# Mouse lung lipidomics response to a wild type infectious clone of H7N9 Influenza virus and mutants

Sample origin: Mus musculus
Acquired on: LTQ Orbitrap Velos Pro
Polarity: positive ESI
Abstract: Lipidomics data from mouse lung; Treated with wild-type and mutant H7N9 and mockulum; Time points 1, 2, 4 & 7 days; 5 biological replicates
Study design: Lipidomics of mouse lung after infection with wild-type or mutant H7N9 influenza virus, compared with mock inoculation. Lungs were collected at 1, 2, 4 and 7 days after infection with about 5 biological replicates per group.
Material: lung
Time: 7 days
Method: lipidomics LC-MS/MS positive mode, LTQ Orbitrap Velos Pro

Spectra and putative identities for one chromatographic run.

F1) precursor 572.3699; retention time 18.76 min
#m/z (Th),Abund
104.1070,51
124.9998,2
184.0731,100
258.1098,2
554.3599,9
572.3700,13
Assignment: lysophosphatidylcholine; LPC 22:4; C30H54NO7P; [M+H]+.
Peak formulas, by exact mass: m/z 572.3700 C30H55NO7P+ precursor; m/z 554.3599 C30H53NO6P+ loss of H2O; m/z 184.0731 C5H15NO4P+; m/z 104.1070 C5H14NO+

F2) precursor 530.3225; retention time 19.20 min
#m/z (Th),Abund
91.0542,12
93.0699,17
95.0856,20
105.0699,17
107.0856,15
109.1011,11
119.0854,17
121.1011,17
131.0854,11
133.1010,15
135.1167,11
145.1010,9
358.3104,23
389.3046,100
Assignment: lysophosphatidylethanolamine; LPE 22:4; C27H48NO7P; [M+H]+. The chain is known only by its carbons and double bonds.
Peak formulas, by exact mass: m/z 389.3046 C25H41O3+; m/z 358.3104 C24H40NO+; m/z 145.1010 C11H13+; m/z 135.1167 C10H15+; m/z 133.1010 C10H13+; m/z 131.0854 C10H11+; m/z 121.1011 C9H13+; m/z 119.0854 C9H11+; m/z 109.1011 C8H13+; m/z 107.0856 C8H11+; m/z 105.0699 C8H9+; m/z 95.0856 C7H11+; m/z 93.0699 C7H9+; m/z 91.0542 C7H7+

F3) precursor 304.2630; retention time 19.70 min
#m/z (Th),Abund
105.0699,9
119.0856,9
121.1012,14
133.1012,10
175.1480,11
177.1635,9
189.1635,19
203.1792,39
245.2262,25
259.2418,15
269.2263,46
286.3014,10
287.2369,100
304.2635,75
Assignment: The ion is C20H34NO+. Class: Fatty Acyls. Estimated probability 1.00.
Peak formulas, by exact mass: m/z 304.2635 C20H34NO+ precursor; m/z 287.2369 C20H31O+ loss of NH3; m/z 269.2263 C20H29+ loss of H2O + NH3; m/z 259.2418 C19H31+ loss of CH3NO; m/z 245.2262 C18H29+ loss of C2H5NO; m/z 203.1792 C15H23+; m/z 189.1635 C14H21+; m/z 177.1635 C13H21+; m/z 175.1480 C13H19+; m/z 133.1012 C10H13+; m/z 121.1012 C9H13+; m/z 119.0856 C9H11+; m/z 105.0699 C8H9+

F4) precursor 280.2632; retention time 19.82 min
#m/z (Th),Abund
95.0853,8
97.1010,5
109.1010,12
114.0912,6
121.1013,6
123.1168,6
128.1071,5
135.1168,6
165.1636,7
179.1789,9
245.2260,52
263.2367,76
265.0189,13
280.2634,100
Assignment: The ion is C18H34NO+. Estimated probability 1.00.
Peak formulas, by exact mass: m/z 280.2634 C18H34NO+ precursor; m/z 263.2367 C18H31O+ loss of NH3; m/z 245.2260 C18H29+ loss of H2O + NH3; m/z 179.1789 C13H23+; m/z 165.1636 C12H21+; m/z 135.1168 C10H15+; m/z 128.1071 C7H14NO+; m/z 123.1168 C9H15+; m/z 121.1013 C9H13+; m/z 114.0912 C6H12NO+; m/z 109.1010 C8H13+; m/z 97.1010 C7H13+; m/z 95.0853 C7H11+

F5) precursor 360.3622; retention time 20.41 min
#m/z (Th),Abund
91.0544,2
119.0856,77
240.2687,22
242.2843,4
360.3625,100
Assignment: The ion is C25H46N+. Estimated probability 1.00.
Peak formulas, by exact mass: m/z 360.3625 C25H46N+ precursor; m/z 242.2843 C16H36N+; m/z 240.2687 C16H34N+; m/z 119.0856 C9H11+

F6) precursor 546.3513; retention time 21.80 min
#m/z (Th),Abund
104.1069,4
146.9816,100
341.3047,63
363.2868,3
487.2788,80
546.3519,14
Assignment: Ion C26H54NNaO7P+, likely [M+Na]+ of C26H54NO7P; structure open. Estimated probability 0.98.
Peak formulas, by exact mass: m/z 546.3519 C26H54NNaO7P+ precursor; m/z 487.2788 C23H45NaO7P+ loss of C3H9N; m/z 341.3047 C21H41O3+; m/z 146.9816 C2H5NaO4P+

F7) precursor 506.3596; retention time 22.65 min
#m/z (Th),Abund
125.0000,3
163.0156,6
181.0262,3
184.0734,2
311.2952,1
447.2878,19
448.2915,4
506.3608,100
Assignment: Lipid LPC O-18:2 (C26H52NO6P, [M+H]+), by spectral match. Double-bond position and branching are not determined.
Peak formulas, by exact mass: m/z 506.3608 C26H53NO6P+ precursor; m/z 447.2878 C23H44O6P+ loss of C3H9N; m/z 184.0734 C5H15NO4P+; m/z 181.0262 C5H10O5P+; m/z 163.0156 C5H8O4P+; m/z 125.0000 C2H6O4P+

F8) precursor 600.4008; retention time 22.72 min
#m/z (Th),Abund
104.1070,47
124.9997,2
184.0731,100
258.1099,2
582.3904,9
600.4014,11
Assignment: Level 3: LPC 24:4 | C32H58NO7P | [M+H]+. Double-bond position and branching are not determined.
Peak formulas, by exact mass: m/z 600.4014 C32H59NO7P+ precursor; m/z 582.3904 C32H57NO6P+ loss of H2O; m/z 184.0731 C5H15NO4P+; m/z 104.1070 C5H14NO+

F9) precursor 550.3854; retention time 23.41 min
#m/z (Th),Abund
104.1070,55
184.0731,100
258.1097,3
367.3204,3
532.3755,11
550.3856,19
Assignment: Lipid: LPC 20:1 (C28H56NO7P, [M+H]+).
Peak formulas, by exact mass: m/z 550.3856 C28H57NO7P+ precursor; m/z 532.3755 C28H55NO6P+ loss of H2O; m/z 184.0731 C5H15NO4P+; m/z 104.1070 C5H14NO+

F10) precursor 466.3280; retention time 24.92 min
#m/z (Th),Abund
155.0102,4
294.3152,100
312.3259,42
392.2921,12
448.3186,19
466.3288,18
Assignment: Ion C23H49NO6P+, likely [M+H]+ of C23H48NO6P; structure open. Estimated probability 0.98.
Peak formulas, by exact mass: m/z 466.3288 C23H49NO6P+ precursor; m/z 448.3186 C23H47NO5P+ loss of H2O; m/z 392.2921 C20H43NO4P+ loss of C3H6O2; m/z 312.3259 C20H42NO+; m/z 294.3152 C20H40N+

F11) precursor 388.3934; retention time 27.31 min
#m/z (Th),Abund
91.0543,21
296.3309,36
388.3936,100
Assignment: N-Benzyldimethylstearyl ammonium, CCCCCCCCCCCCCCCCCC[N+](C)(C)Cc1ccccc1 or a close isomer (C27H50N, [M]+). Class: Benzene and substituted derivatives. Estimated probability 0.97.
Peak formulas, by exact mass: m/z 388.3936 C27H50N+ precursor; m/z 296.3309 C20H42N+ loss of C7H8; m/z 91.0543 C7H7+
Ranked candidates for C27H50N [M]+: N-Benzyldimethylstearyl ammonium, CCCCCCCCCCCCCCCCCC[N+](C)(C)Cc1ccccc1: 0.97; something else: 0.03

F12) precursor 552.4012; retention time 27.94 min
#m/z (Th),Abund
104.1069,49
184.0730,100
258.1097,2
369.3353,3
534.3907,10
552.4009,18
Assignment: LPC 20:0, C28H58NO7P, [M+H]+; lysophosphatidylcholine by its class-specific fragments. Branching and the place of the chain on the backbone are not determined.
Peak formulas, by exact mass: m/z 552.4009 C28H59NO7P+ precursor; m/z 534.3907 C28H57NO6P+ loss of H2O; m/z 184.0730 C5H15NO4P+; m/z 104.1069 C5H14NO+

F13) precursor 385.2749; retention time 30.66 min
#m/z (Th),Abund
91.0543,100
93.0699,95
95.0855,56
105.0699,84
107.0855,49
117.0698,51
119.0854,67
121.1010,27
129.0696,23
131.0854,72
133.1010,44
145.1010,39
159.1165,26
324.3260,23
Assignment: The ion is C25H37O3+. Estimated probability 1.00.
Peak formulas, by exact mass: m/z 159.1165 C12H15+; m/z 145.1010 C11H13+; m/z 133.1010 C10H13+; m/z 131.0854 C10H11+; m/z 129.0696 C10H9+; m/z 121.1010 C9H13+; m/z 119.0854 C9H11+; m/z 117.0698 C9H9+; m/z 107.0855 C8H11+; m/z 105.0699 C8H9+; m/z 95.0855 C7H11+; m/z 93.0699 C7H9+; m/z 91.0543 C7H7+

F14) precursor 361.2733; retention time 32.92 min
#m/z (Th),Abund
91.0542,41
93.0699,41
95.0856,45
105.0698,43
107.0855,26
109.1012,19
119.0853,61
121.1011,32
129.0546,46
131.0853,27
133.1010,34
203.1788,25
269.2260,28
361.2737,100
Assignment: The ion is C23H37O3+. Estimated probability 1.00.
Peak formulas, by exact mass: m/z 361.2737 C23H37O3+ precursor; m/z 269.2260 C20H29+ loss of C3H8O3; m/z 203.1788 C15H23+; m/z 133.1010 C10H13+; m/z 131.0853 C10H11+; m/z 129.0546 C6H9O3+; m/z 121.1011 C9H13+; m/z 119.0853 C9H11+; m/z 109.1012 C8H13+; m/z 107.0855 C8H11+; m/z 105.0698 C8H9+; m/z 95.0856 C7H11+; m/z 93.0699 C7H9+; m/z 91.0542 C7H7+

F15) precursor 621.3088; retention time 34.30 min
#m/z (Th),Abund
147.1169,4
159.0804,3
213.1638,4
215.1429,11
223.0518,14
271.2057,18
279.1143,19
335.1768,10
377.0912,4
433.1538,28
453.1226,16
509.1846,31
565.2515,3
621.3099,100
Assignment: Ion C33H51O7P2+, likely [M+H]+ of C33H50O7P2; structure open. Class: Benzene and substituted derivatives. Estimated probability 0.96.
Peak formulas, by exact mass: m/z 621.3099 C33H51O7P2+ precursor; m/z 509.1846 C25H35O7P2+; m/z 453.1226 C21H27O7P2+; m/z 433.1538 C19H31O7P2+; m/z 377.0912 C15H23O7P2+; m/z 335.1768 C19H28O3P+; m/z 279.1143 C15H20O3P+; m/z 271.2057 C19H27O+; m/z 223.0518 C11H12O3P+; m/z 215.1429 C15H19O+; m/z 213.1638 C16H21+; m/z 159.0804 C11H11O+; m/z 147.1169 C11H15+
Ranked candidates for C33H50O7P2 [M+H]+: CC(C)(C)c1ccc(OP2OCC3(CO2)COP(=O)(Oc2ccc(C(C)(C)C)cc2C(C)(C)C)OC3)c(C(C)(C)C)c1: 0.30; CC(C)(C)c1ccc(OP2(=O)OCC3(CO2)COP(=O)(c2ccc(C(C)(C)C)cc2C(C)(C)C)OC3)c(C(C)(C)C)c1 (in silico): 0.04; something else: 0.66

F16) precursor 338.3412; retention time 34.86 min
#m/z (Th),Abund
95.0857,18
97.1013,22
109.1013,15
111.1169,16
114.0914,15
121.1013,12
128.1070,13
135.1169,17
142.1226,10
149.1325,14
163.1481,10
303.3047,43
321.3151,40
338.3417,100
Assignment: Ion C22H44NO+, likely [M+H]+ of C22H43NO; structure open. Estimated probability 0.97.
Peak formulas, by exact mass: m/z 338.3417 C22H44NO+ precursor; m/z 321.3151 C22H41O+ loss of NH3; m/z 303.3047 C22H39+ loss of H2O + NH3; m/z 163.1481 C12H19+; m/z 149.1325 C11H17+; m/z 142.1226 C8H16NO+; m/z 135.1169 C10H15+; m/z 128.1070 C7H14NO+; m/z 121.1013 C9H13+; m/z 114.0914 C6H12NO+; m/z 111.1169 C8H15+; m/z 109.1013 C8H13+; m/z 97.1013 C7H13+; m/z 95.0857 C7H11+

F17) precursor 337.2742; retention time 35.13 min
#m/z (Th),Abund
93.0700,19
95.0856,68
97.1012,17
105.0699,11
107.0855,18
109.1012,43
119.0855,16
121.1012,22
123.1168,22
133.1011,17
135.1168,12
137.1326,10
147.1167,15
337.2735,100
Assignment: The ion is C21H37O3+. Estimated probability 1.00.
Peak formulas, by exact mass: m/z 337.2735 C21H37O3+ precursor; m/z 147.1167 C11H15+; m/z 137.1326 C10H17+; m/z 135.1168 C10H15+; m/z 133.1011 C10H13+; m/z 123.1168 C9H15+; m/z 121.1012 C9H13+; m/z 119.0855 C9H11+; m/z 109.1012 C8H13+; m/z 107.0855 C8H11+; m/z 105.0699 C8H9+; m/z 97.1012 C7H13+; m/z 95.0856 C7H11+; m/z 93.0700 C7H9+

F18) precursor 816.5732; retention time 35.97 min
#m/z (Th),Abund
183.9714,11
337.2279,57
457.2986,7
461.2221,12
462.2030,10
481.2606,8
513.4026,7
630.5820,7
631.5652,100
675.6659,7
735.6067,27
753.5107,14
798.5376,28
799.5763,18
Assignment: [M+H]+ of PS 38:2, C44H82NO10P (rule-based lipid annotation). Sum composition; the individual chains are not resolved.
Peak formulas, by exact mass: m/z 798.5376 C44H79O10P+•; m/z 631.5652 C41H75O4+; m/z 630.5820 C41H76NO3+

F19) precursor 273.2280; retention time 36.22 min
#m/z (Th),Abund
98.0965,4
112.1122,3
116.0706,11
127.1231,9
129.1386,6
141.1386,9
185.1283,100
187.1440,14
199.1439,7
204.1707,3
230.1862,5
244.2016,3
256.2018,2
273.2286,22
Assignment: Ion C13H29N4O2+, likely [M+H]+ of C13H28N4O2; structure open. Estimated probability 0.70.
Peak formulas, by exact mass: m/z 273.2286 C13H29N4O2+ precursor; m/z 230.1862 C11H24N3O2+ loss of C2H5N; m/z 199.1439 C10H19N2O2+ loss of C3H10N2; m/z 187.1440 C9H19N2O2+ loss of C4H10N2; m/z 185.1283 C9H17N2O2+ loss of C4H12N2; m/z 141.1386 C8H17N2+; m/z 129.1386 C7H17N2+; m/z 127.1231 C7H15N2+; m/z 116.0706 C5H10NO2+; m/z 98.0965 C6H12N+

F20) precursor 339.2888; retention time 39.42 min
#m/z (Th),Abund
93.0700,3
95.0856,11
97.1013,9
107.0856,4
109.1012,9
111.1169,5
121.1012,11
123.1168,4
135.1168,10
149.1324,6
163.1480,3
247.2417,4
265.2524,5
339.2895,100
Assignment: The ion is C21H39O3+. Estimated probability 1.00.
Peak formulas, by exact mass: m/z 339.2895 C21H39O3+ precursor; m/z 265.2524 C18H33O+ loss of C3H6O2; m/z 247.2417 C18H31+ loss of C3H8O3; m/z 163.1480 C12H19+; m/z 149.1324 C11H17+; m/z 135.1168 C10H15+; m/z 123.1168 C9H15+; m/z 121.1012 C9H13+; m/z 111.1169 C8H15+; m/z 109.1012 C8H13+; m/z 107.0856 C8H11+; m/z 97.1013 C7H13+; m/z 95.0856 C7H11+; m/z 93.0700 C7H9+

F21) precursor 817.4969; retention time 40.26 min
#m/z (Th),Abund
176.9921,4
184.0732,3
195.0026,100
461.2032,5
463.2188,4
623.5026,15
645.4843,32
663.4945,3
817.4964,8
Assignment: Tentative composition C44H75NaO10P+.
Peak formulas, by exact mass: m/z 817.4964 C44H75NaO10P+ precursor; m/z 195.0026 C3H9NaO6P+; m/z 176.9921 C3H7NaO5P+

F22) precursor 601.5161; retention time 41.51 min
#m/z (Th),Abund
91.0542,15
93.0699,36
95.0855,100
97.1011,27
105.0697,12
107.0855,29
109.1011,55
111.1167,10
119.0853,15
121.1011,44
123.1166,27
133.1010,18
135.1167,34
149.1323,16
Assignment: Ion C39H69O4+, likely [M+H-H2O]+ of C39H70O5; structure open. Estimated probability 0.94.
Peak formulas, by exact mass: m/z 149.1323 C11H17+; m/z 135.1167 C10H15+; m/z 133.1010 C10H13+; m/z 123.1166 C9H15+; m/z 121.1011 C9H13+; m/z 119.0853 C9H11+; m/z 111.1167 C8H15+; m/z 109.1011 C8H13+; m/z 107.0855 C8H11+; m/z 105.0697 C8H9+; m/z 97.1011 C7H13+; m/z 95.0855 C7H11+; m/z 93.0699 C7H9+; m/z 91.0542 C7H7+

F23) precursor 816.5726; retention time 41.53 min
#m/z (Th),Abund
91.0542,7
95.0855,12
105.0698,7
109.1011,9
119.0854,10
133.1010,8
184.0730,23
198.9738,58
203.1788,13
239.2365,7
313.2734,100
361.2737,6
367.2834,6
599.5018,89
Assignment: The ion is best explained as C44H83NO10P+.
Peak formulas, by exact mass: m/z 599.5018 C39H67O4+; m/z 367.2834 C22H39O4+; m/z 361.2737 C23H37O3+; m/z 313.2734 C19H37O3+; m/z 239.2365 C16H31O+; m/z 203.1788 C15H23+; m/z 184.0730 C5H15NO4P+; m/z 133.1010 C10H13+; m/z 119.0854 C9H11+; m/z 109.1011 C8H13+; m/z 105.0698 C8H9+; m/z 95.0855 C7H11+; m/z 91.0542 C7H7+

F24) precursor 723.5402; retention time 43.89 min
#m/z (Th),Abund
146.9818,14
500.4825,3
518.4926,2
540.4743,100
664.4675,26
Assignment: Lipid SM 34:2;O2 (C39H77N2O6P, [M+Na]+); chains and positions are not fixed. Estimated probability 0.98.
Peak formulas, by exact mass: m/z 664.4675 C36H68NNaO6P+ loss of C3H9N; m/z 540.4743 C34H63NNaO2+; m/z 146.9818 C2H5NaO4P+

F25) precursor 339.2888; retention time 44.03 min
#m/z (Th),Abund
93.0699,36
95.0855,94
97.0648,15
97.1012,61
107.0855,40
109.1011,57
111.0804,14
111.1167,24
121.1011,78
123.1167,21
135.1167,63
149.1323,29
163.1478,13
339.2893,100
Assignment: The ion is C21H39O3+. Estimated probability 1.00.
Peak formulas, by exact mass: m/z 339.2893 C21H39O3+ precursor; m/z 163.1478 C12H19+; m/z 149.1323 C11H17+; m/z 135.1167 C10H15+; m/z 123.1167 C9H15+; m/z 121.1011 C9H13+; m/z 111.1167 C8H15+; m/z 111.0804 C7H11O+; m/z 109.1011 C8H13+; m/z 107.0855 C8H11+; m/z 97.1012 C7H13+; m/z 97.0648 C6H9O+; m/z 95.0855 C7H11+; m/z 93.0699 C7H9+

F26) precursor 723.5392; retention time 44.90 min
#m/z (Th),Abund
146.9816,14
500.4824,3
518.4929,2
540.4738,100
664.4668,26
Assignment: Lipid SM 34:2;O2 (C39H77N2O6P, [M+Na]+); chains and positions are not fixed. Estimated probability 0.98.
Peak formulas, by exact mass: m/z 664.4668 C36H68NNaO6P+ loss of C3H9N; m/z 540.4738 C34H63NNaO2+; m/z 146.9816 C2H5NaO4P+

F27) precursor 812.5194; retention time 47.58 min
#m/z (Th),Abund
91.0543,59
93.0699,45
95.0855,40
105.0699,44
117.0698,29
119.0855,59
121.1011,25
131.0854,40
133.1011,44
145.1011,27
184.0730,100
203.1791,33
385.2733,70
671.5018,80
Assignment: The ion is C47H75NO8P+. Class: Glycerophospholipids. Estimated probability 1.00.
Peak formulas, by exact mass: m/z 385.2733 C25H37O3+; m/z 203.1791 C15H23+; m/z 184.0730 C5H15NO4P+; m/z 145.1011 C11H13+; m/z 133.1011 C10H13+; m/z 131.0854 C10H11+; m/z 121.1011 C9H13+; m/z 119.0855 C9H11+; m/z 117.0698 C9H9+; m/z 105.0699 C8H9+; m/z 95.0855 C7H11+; m/z 93.0699 C7H9+; m/z 91.0543 C7H7+

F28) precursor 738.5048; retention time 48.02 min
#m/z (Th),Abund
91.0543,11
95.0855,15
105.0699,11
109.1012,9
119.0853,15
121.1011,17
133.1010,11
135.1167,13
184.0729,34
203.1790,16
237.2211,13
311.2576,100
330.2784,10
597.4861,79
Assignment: The ion is C41H73NO8P+. Class: Glycerophospholipids. Estimated probability 1.00.
Peak formulas, by exact mass: m/z 330.2784 C22H36NO+; m/z 311.2576 C19H35O3+; m/z 237.2211 C16H29O+; m/z 203.1790 C15H23+; m/z 184.0729 C5H15NO4P+; m/z 135.1167 C10H15+; m/z 133.1010 C10H13+; m/z 121.1011 C9H13+; m/z 119.0853 C9H11+; m/z 109.1012 C8H13+; m/z 105.0699 C8H9+; m/z 95.0855 C7H11+; m/z 91.0543 C7H7+

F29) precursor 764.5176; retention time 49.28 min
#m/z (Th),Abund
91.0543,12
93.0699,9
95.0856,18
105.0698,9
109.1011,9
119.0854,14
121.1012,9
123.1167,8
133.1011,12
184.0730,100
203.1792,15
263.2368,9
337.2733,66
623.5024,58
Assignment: The ion is C43H75NO8P+. Estimated probability 1.00.
Peak formulas, by exact mass: m/z 623.5024 C41H67O4+; m/z 337.2733 C21H37O3+; m/z 263.2368 C18H31O+; m/z 203.1792 C15H23+; m/z 184.0730 C5H15NO4P+; m/z 133.1011 C10H13+; m/z 123.1167 C9H15+; m/z 121.1012 C9H13+; m/z 119.0854 C9H11+; m/z 109.1011 C8H13+; m/z 105.0698 C8H9+; m/z 95.0856 C7H11+; m/z 93.0699 C7H9+; m/z 91.0543 C7H7+

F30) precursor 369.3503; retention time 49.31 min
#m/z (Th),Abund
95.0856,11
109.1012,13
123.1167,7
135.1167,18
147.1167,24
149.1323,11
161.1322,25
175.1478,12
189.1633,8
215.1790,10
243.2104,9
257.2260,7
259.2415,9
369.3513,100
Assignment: The ion is C27H45+. Estimated probability 1.00.
Peak formulas, by exact mass: m/z 369.3513 C27H45+ precursor; m/z 259.2415 C19H31+; m/z 257.2260 C19H29+; m/z 243.2104 C18H27+; m/z 215.1790 C16H23+; m/z 189.1633 C14H21+; m/z 175.1478 C13H19+; m/z 161.1322 C12H17+; m/z 149.1323 C11H17+; m/z 147.1167 C11H15+; m/z 135.1167 C10H15+; m/z 123.1167 C9H15+; m/z 109.1012 C8H13+; m/z 95.0856 C7H11+
